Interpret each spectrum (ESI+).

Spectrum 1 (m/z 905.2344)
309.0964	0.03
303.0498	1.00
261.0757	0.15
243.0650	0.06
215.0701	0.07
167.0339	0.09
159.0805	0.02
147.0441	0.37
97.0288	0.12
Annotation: The ion is C41H45O23+. It comes off at 252 s.
Assigned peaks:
- m/z 303.0498 C15H11O7+
- m/z 261.0757 C14H13O5+
- m/z 243.0650 C14H11O4+
- m/z 215.0701 C13H11O3+
- m/z 167.0339 C8H7O4+
- m/z 147.0441 C9H7O2+
- m/z 97.0288 C5H5O2+

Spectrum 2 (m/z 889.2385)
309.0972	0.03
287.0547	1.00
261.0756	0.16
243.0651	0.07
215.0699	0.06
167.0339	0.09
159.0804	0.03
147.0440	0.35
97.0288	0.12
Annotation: The ion is C41H45O22+. It comes off at 262 s.
Assigned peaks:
- m/z 287.0547 C15H11O6+
- m/z 261.0756 C14H13O5+
- m/z 243.0651 C14H11O4+
- m/z 215.0699 C13H11O3+
- m/z 167.0339 C8H7O4+
- m/z 147.0440 C9H7O2+
- m/z 97.0288 C5H5O2+

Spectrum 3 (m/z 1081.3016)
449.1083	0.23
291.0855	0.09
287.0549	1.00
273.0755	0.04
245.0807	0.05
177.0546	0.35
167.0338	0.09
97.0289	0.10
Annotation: The ion is C48H57O28+. It comes off at 225 s.
Assigned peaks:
- m/z 449.1083 C21H21O11+
- m/z 287.0549 C15H11O6+
- m/z 273.0755 C15H13O5+
- m/z 245.0807 C14H13O4+
- m/z 177.0546 C10H9O3+
- m/z 167.0338 C8H7O4+
- m/z 97.0289 C5H5O2+

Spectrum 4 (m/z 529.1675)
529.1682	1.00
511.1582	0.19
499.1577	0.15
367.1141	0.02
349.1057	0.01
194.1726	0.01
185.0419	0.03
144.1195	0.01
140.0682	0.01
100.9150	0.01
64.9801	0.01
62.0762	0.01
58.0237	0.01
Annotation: C25H30NaO11+; most likely C25H30O11 as [M+Na]+. No structure assigned. It comes off at 241 s.
Assigned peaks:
- m/z 529.1682 C25H30NaO11+ precursor
- m/z 511.1582 C25H28NaO10+
- m/z 499.1577 C24H28NaO10+
- m/z 349.1057 C19H18NaO5+
- m/z 185.0419 C6H10NaO5+

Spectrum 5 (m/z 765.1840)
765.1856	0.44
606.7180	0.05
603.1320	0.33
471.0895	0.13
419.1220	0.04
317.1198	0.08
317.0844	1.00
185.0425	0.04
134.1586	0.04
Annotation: C32H38NaO20+; most likely C32H38O20 as [M+Na]+. No structure assigned. Likely class: Flavonoids. It comes off at 210 s.
Chance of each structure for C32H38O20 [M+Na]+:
- O=c1c(OC2OC(CO)C(O)C(O)C2OC2OCC(O)C(O)C2O)c(-c2ccc(O)cc2)oc2cc(OC3OC(CO)C(O)C(O)C3O)cc(O)c12: 0.15
- none of these: 0.85
Assigned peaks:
- m/z 765.1856 C32H38NaO20+ precursor
- m/z 603.1320 C26H28NaO15+
- m/z 471.0895 C21H20NaO11+
- m/z 317.0844 C11H18NaO9+
- m/z 185.0425 C6H10NaO5+

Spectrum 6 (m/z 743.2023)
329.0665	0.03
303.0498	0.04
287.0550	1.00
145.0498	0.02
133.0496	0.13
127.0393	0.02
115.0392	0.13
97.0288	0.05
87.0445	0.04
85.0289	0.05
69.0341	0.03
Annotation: The ion is C32H39O20+. Likely class: Flavonoids. It comes off at 256 s.
Assigned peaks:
- m/z 303.0498 C15H11O7+
- m/z 287.0550 C15H11O6+
- m/z 133.0496 C5H9O4+
- m/z 115.0392 C5H7O3+
- m/z 97.0288 C5H5O2+
- m/z 85.0289 C4H5O2+

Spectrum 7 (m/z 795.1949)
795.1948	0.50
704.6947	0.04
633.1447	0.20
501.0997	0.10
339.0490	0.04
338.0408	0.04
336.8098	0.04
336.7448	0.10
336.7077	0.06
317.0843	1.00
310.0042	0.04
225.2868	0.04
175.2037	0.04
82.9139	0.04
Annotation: The ion is C33H40NaO21+. It comes off at 213 s.
Assigned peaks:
- m/z 795.1948 C33H40NaO21+ precursor
- m/z 633.1447 C27H30NaO16+
- m/z 501.0997 C22H22NaO12+
- m/z 339.0490 C16H12NaO7+
- m/z 317.0843 C11H18NaO9+

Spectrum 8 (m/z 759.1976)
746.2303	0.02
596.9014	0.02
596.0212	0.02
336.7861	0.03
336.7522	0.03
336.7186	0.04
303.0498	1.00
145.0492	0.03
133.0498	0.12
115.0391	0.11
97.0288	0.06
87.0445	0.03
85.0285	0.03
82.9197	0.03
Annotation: The ion is C32H39O21+. It comes off at 245 s.
Assigned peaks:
- m/z 303.0498 C15H11O7+
- m/z 133.0498 C5H9O4+
- m/z 115.0391 C5H7O3+
- m/z 97.0288 C5H5O2+

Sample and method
Sample origin: Astragalus canadensis
MS platform: Orbitrap Fusion
Setting: botanical garden, adult live plants
Study: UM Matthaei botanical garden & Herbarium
Tags: Plant peptides
MassIVE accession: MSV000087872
